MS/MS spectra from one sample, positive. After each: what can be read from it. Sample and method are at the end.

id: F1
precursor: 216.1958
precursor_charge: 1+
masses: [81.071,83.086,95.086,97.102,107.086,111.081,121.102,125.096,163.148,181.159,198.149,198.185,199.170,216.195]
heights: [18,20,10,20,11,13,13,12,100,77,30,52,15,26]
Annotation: Composition C12H26NO2+; not identified further. Retention time: 93 s.

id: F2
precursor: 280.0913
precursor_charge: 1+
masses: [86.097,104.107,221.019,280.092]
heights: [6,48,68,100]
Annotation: Best structure, with high confidence: Glycero-3-phosphocholine, C[N+](C)(C)CCOP(=O)([O-])OCC(O)CO (C8H20NO6P, [M+Na]+). Retention time: 66 s.
Ranked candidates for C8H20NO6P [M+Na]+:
- Glycero-3-phosphocholine, C[N+](C)(C)CCOP(=O)([O-])OCC(O)CO, p=0.98
- none of these, p=0.02

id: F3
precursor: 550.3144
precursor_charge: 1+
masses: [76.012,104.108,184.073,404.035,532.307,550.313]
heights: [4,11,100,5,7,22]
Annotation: Composition C26H49NO9P+; not identified further. Likely class: Glycerophospholipids. Retention time: 104 s.

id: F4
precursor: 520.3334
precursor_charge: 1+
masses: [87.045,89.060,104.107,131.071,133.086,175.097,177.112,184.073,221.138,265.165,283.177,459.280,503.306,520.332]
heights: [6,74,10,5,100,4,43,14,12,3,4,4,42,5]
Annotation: Composition C22H50NO12+; not identified further. Likely class: Organooxygen compounds. Retention time: 80 s.

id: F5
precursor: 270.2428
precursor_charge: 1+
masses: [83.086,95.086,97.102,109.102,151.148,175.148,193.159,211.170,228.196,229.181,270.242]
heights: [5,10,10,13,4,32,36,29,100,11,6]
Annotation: Composition C16H32NO2+; not identified further. Retention time: 159 s.

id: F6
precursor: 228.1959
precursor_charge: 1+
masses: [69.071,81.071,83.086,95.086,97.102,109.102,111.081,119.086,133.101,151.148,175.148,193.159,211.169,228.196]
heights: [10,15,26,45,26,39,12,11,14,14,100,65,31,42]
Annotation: Composition C13H26NO2+; not identified further. Retention time: 124 s.

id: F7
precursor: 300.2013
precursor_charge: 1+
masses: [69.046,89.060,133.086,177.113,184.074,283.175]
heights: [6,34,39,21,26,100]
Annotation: Best structure, with high confidence: Hexaethylene glycol, OCCOCCOCCOCCOCCOCCO (C12H26O7, [M+NH4]+). Retention time: 81 s.
Ranked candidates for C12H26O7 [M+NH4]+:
- Hexaethylene glycol, OCCOCCOCCOCCOCCOCCO, p=0.90
- none of these, p=0.10

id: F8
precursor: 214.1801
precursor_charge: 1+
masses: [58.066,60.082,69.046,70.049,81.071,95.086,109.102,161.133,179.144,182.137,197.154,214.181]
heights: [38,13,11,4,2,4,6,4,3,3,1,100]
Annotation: Composition C12H24NO2+; not identified further. Retention time: 82 s.
Ranked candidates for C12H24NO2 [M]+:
- [1-(carboxymethyl)cyclohexyl]methyl-trimethylazanium, C[N+](C)(C)CC1(CC(=O)O)CCCCC1, p=0.43
- none of these, p=0.57

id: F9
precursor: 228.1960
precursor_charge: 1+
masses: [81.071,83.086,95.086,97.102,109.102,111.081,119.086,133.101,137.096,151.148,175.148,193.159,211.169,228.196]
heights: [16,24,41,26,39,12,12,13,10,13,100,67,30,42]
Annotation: Composition C13H26NO2+; not identified further. Likely class: Fatty Acyls. Retention time: 145 s.

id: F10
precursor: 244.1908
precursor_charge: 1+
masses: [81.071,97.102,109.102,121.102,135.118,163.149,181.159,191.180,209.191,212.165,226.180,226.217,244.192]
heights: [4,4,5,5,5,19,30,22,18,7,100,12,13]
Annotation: C13H26NO3+; most likely C13H25NO3 as [M+H]+. No structure assigned. Retention time: 144 s.
Ranked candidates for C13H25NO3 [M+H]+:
- N-Undecanoylglycine, CCCCCCCCCCC(=O)NCC(=O)O, p=0.21
- CN(C)C(=O)CCCCCCCCCC(=O)O (in silico), p=0.06
- 12-(methylamino)-12-oxododecanoic acid, CNC(=O)CCCCCCCCCCC(=O)O, p=0.03
- none of these, p=0.70

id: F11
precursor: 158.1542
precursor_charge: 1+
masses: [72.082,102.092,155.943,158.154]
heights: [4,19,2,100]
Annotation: C9H20NO+; most likely C9H19NO as [M+H]+. No structure assigned. Retention time: 65 s.

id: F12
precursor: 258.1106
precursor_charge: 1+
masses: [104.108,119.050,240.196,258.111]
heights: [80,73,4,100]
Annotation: Composition C8H21NO6P+; not identified further. Likely class: Glycerophospholipids. Retention time: 137 s.

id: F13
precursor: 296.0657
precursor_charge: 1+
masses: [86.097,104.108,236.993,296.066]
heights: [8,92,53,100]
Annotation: Best structure, with high confidence: Glycero-3-phosphocholine, C[N+](C)(C)CCOP(=O)([O-])OCC(O)CO (C8H20NO6P, [M+K]+). Likely class: Glycerophospholipids. Retention time: 78 s.
Ranked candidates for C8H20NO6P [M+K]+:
- Glycero-3-phosphocholine, C[N+](C)(C)CCOP(=O)([O-])OCC(O)CO, p=0.95
- none of these, p=0.05

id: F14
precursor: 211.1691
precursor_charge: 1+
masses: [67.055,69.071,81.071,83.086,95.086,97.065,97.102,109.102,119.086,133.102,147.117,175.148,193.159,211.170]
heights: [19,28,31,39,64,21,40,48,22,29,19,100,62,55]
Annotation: Composition C13H23O2+; not identified further. Retention time: 126 s.

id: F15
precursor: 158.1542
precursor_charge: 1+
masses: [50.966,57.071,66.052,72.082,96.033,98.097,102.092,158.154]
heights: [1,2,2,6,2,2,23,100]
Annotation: C9H20NO+; most likely C9H19NO as [M+H]+. No structure assigned. Retention time: 33 s.
Ranked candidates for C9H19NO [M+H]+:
- N,N-dibutylformamide, CCCCN(C=O)CCCC, p=0.14
- 3-methyl-N-(2-methylpropyl)butanamide, CC(C)CNC(=O)CC(C)C, p=0.04
- none of these, p=0.82

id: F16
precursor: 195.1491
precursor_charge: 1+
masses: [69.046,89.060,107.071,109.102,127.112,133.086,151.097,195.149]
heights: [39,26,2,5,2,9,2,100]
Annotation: Composition C11H19N2O+; not identified further. May be an in-source fragment. Retention time: 78 s.

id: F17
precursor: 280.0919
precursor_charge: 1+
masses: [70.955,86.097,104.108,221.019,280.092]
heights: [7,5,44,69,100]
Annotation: Best structure, with high confidence: Glycero-3-phosphocholine, C[N+](C)(C)CCOP(=O)([O-])OCC(O)CO (C8H20NO6P, [M+Na]+). Retention time: 88 s.
Ranked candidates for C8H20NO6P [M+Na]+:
- Glycero-3-phosphocholine, C[N+](C)(C)CCOP(=O)([O-])OCC(O)CO, p=0.98
- none of these, p=0.02

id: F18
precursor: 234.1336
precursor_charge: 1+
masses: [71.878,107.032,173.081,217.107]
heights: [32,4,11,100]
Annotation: Composition C10H20NO5+; not identified further. Retention time: 162 s.
Ranked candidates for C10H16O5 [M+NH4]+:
- Lactone G (AA-DEG), O=C1CCCCC(=O)OCCOCCO1, p=0.12
- none of these, p=0.88

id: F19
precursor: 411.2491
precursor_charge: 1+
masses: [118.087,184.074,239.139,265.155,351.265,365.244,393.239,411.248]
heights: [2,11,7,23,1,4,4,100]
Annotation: Formula only (level 4): C21H34N2O6, [M+H]+. Retention time: 138 s.

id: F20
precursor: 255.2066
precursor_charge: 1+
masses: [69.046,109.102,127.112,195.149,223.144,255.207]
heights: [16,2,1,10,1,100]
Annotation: Composition C14H27N2O2+; not identified further. Another ion of the same compound would help confirm this. Retention time: 83 s.

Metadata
Mass spectrometer: Q Exactive
Material: lipid standard mix
Run type: standard
Study: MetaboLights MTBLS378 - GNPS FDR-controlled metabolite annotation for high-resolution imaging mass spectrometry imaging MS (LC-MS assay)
Keywords: GNPS Metabolomics MetaboLights
MassIVE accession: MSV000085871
